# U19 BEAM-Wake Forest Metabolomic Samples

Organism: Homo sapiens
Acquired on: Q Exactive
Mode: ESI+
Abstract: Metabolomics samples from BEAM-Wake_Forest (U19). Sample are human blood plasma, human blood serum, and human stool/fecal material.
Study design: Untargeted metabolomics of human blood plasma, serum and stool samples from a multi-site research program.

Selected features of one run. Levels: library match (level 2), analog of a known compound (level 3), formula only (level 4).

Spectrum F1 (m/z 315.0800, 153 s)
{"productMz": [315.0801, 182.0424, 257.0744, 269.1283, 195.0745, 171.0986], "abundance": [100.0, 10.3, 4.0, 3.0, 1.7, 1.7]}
Best structure, with high confidence: EDTA, O=C(O)CN(CCN(CC(=O)O)CC(=O)O)CC(=O)O (C10H16N2O8, [M+Na]+). Class: Carboxylic acids and derivatives.
Peak formulas, by exact mass: 171.0986 C7H16NaO3+; 182.0424 C6H9NNaO4+; 195.0745 C7H12N2NaO3+; 257.0744 C8H14N2NaO6+ (loss of C2H2O2); 315.0801 C10H16N2NaO8+ (precursor)
Possible structures for C10H16N2O8 [M+Na]+ (probability): EDTA, O=C(O)CN(CCN(CC(=O)O)CC(=O)O)CC(=O)O 0.94; not listed 0.06

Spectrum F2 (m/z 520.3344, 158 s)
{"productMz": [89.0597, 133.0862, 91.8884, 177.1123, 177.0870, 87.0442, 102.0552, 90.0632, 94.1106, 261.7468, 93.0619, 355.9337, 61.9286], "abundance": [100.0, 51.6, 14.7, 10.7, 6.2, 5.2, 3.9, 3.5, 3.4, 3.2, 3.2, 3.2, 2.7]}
C22H46O12, [M+NH4]+: undecaethylene glycol or an isomer (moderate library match). OCCOCCOCCOCCOCCOCCOCCOCCOCCOCCOCCO. Compound class: Organic oxygen compounds / Organooxygen compounds.
Peak formulas, by exact mass: 87.0442 C4H7O2+; 89.0597 C4H9O2+; 133.0862 C6H13O3+; 177.1123 C8H17O4+

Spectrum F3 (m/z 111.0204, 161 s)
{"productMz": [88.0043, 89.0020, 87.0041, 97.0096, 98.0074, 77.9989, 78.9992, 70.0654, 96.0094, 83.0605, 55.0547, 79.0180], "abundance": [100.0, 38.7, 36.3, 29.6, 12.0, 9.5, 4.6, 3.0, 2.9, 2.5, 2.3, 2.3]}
No confident match or formula.

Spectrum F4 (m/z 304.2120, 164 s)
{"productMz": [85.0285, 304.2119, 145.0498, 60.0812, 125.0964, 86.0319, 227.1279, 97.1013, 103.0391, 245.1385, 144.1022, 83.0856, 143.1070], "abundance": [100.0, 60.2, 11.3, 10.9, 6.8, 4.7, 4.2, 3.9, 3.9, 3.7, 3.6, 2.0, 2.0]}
[M+H]+ of CAR 8:0;O, C15H29NO5 (rule-based lipid annotation).
Peak formulas, by exact mass: 60.0812 C3H10N+; 85.0285 C4H5O2+; 125.0964 C8H13O+; 145.0498 C6H9O4+; 227.1279 C12H19O4+ (loss of C3H11NO); 304.2119 C15H30NO5+ (precursor)

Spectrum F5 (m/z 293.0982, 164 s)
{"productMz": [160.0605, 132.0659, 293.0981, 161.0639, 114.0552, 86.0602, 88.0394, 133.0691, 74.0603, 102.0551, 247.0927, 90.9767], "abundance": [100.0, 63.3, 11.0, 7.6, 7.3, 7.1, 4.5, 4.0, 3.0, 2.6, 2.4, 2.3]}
Putatively EDTA (C10H16N2O8, [M+H]+): O=C(O)CN(CCN(CC(=O)O)CC(=O)O)CC(=O)O Isomers are not excluded. (Organic acids and derivatives > Carboxylic acids and derivatives).
Peak formulas, by exact mass: 74.0603 C3H8NO+; 86.0602 C4H8NO+; 88.0394 C3H6NO2+; 102.0551 C4H8NO2+; 114.0552 C5H8NO2+; 132.0659 C5H10NO3+; 160.0605 C6H10NO4+ from *CCN(CC(=O)O)CC(=O)O; 247.0927 C9H15N2O6+ (loss of CH2O2); 293.0981 C10H17N2O8+ (precursor)

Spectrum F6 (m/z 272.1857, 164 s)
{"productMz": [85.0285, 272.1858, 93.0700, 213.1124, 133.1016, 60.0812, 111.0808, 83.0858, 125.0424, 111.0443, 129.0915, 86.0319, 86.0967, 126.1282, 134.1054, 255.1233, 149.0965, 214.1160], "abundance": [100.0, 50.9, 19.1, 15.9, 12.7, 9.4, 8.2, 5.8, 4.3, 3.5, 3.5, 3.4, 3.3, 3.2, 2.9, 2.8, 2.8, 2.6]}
CAR 7:1, C14H25NO4, [M+H]+; acylcarnitine by its class-specific fragments.
Peak formulas, by exact mass: 60.0812 C3H10N+; 83.0858 C6H11+; 85.0285 C4H5O2+; 93.0700 C7H9+; 111.0808 C7H11O+; 133.1016 C10H13+; 213.1124 C11H17O4+ (loss of C3H9N); 272.1858 C14H26NO4+ (precursor)

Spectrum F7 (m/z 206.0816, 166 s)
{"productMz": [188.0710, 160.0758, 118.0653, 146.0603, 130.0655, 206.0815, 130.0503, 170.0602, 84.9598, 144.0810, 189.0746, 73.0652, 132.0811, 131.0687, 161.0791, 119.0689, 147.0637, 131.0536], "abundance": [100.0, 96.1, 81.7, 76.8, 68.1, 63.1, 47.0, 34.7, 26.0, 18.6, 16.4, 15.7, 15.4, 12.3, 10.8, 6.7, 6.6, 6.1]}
Level 2: Indolelactic acid | C11H11NO3 | [M+H]+ | O=C(O)C(O)Cc1c[nH]c2ccccc12. Class: Organoheterocyclic compounds > Indoles and derivatives.
Peak formulas, by exact mass: 118.0653 C8H8N+ from *c1c[nH]c2ccccc12; 130.0655 C9H8N+ indolylmethyl (quinolinium); 132.0811 C9H10N+ from *Cc1c[nH]c2ccccc12; 144.0810 C10H10N+ (loss of CH2O3); 146.0603 C9H8NO+ (loss of C2H4O2); 160.0758 C10H10NO+ (loss of CH2O2); 170.0602 C11H8NO+ (loss of 2 H2O); 188.0710 C11H10NO2+ (loss of H2O); 206.0815 C11H12NO3+ (precursor)

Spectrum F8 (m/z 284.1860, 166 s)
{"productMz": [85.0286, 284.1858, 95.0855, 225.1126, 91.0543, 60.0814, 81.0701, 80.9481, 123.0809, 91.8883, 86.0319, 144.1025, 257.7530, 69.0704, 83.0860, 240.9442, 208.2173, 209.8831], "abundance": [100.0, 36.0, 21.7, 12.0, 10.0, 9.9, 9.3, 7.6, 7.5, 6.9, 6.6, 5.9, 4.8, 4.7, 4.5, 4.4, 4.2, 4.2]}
Fragments are those of a acylcarnitine. Mass fits CAR 8:2, C15H25NO4, as [M+H]+. Double-bond position and branching are not determined.
Peak formulas, by exact mass: 60.0814 C3H10N+; 69.0704 C5H9+; 81.0701 C6H9+; 83.0860 C6H11+; 85.0286 C4H5O2+; 91.0543 C7H7+; 95.0855 C7H11+; 123.0809 C8H11O+; 144.1025 C7H14NO2+; 225.1126 C12H17O4+ (loss of C3H9N); 284.1858 C15H26NO4+ (precursor)

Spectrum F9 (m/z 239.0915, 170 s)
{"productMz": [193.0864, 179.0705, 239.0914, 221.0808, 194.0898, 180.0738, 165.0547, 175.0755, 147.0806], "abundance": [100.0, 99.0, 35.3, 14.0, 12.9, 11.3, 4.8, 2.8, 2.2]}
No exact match. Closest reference: 3-hydroxy-4,6-nonadienoic acid, CCC=CC=CC(O)CC(=O)O ([M+H-H2O]+ 153.0910), shifted by +86.0004 (+C3H2O3). That gives C12H15O5+. Treat the relationship as a lead only.
Peak formulas, by exact mass: 165.0547 C9H9O3+ (loss of C3H6O2); 179.0705 C10H11O3+ (loss of C2H4O2); 193.0864 C11H13O3+ (loss of CH2O2); 221.0808 C12H13O4+ (loss of H2O); 239.0914 C12H15O5+ (precursor)

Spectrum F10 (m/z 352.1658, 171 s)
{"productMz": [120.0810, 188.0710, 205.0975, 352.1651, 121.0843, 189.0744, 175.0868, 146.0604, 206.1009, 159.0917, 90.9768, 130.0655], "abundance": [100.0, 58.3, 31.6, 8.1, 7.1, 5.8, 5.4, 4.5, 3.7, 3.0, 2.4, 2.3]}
C20H21N3O3, seen as [M+H]+. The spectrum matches H-phe-trp-oh, NC(Cc1ccccc1)C(=O)NC(Cc1c[nH]c2ccccc12)C(=O)O (MSI level 2). Compound class: Organic acids and derivatives / Carboxylic acids and derivatives.
Peak formulas, by exact mass: 120.0810 C8H10N+ phenylalanine immonium; 130.0655 C9H8N+ indolylmethyl (quinolinium); 146.0604 C9H8NO+; 159.0917 C10H11N2+ tryptophan immonium; 175.0868 C10H11N2O+; 188.0710 C11H10NO2+ from *C(Cc1c[nH]c2ccccc12)C(=O)O; 205.0975 C11H13N2O2+ from *NC(Cc1c[nH]c2ccccc12)C(=O)O; 352.1651 C20H22N3O3+ (precursor)

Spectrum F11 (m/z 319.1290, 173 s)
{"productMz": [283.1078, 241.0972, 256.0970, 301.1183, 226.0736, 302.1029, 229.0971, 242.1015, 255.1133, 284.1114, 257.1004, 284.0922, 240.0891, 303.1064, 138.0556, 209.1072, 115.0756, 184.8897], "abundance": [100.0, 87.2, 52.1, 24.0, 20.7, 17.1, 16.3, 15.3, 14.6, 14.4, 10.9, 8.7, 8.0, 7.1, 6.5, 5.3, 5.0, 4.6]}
Ion C16H19N2O5+, likely [M+H]+ of C16H18N2O5; structure open.
Peak formulas, by exact mass: 115.0756 C6H11O2+; 138.0556 C7H8NO2+; 209.1072 C14H13N2+; 226.0736 C13H10N2O2+•; 229.0971 C13H13N2O2+ (loss of C3H6O3); 241.0972 C14H13N2O2+ (loss of C2H6O3); 255.1133 C15H15N2O2+ (loss of CH2O2 + H2O); 256.0970 C15H14NO3+ (loss of CH5NO2); 283.1078 C16H15N2O3+ (loss of 2 H2O); 284.0922 C16H14NO4+ (loss of H2O + NH3); 301.1183 C16H17N2O4+ (loss of H2O); 302.1029 C16H16NO5+ (loss of NH3)
Possible structures for C16H18N2O5 [M+H]+ (probability): C=CC1=C(C)C(=O)NC1(O)C=C1NC(=O)C(CCC(=O)O)=C1C 0.19; C=CC1=C(C)C(=O)NC1=CC1(O)NC(=O)C(CCC(=O)O)=C1C 0.08; C=CC1=C(C)C(O)(C=C2NC(=O)C(CCC(=O)O)=C2C)NC1=O 0.06; not listed 0.67

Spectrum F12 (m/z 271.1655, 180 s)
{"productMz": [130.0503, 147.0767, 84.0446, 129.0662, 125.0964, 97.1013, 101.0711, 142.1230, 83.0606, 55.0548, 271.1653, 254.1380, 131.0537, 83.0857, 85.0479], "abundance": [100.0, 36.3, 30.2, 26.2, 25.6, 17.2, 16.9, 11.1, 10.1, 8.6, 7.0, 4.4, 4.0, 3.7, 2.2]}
Ion C13H23N2O4+, likely [M+H]+ of C13H22N2O4; structure open. Class: Carboxylic acids and derivatives.
Peak formulas, by exact mass: 55.0548 C4H7+; 83.0606 C4H7N2+; 84.0446 C4H6NO+; 97.1013 C7H13+; 101.0711 C4H9N2O+; 125.0964 C8H13O+; 129.0662 C5H9N2O2+; 130.0503 C5H8NO3+; 142.1230 C8H16NO+; 147.0767 C5H11N2O3+; 271.1653 C13H23N2O4+ (precursor)
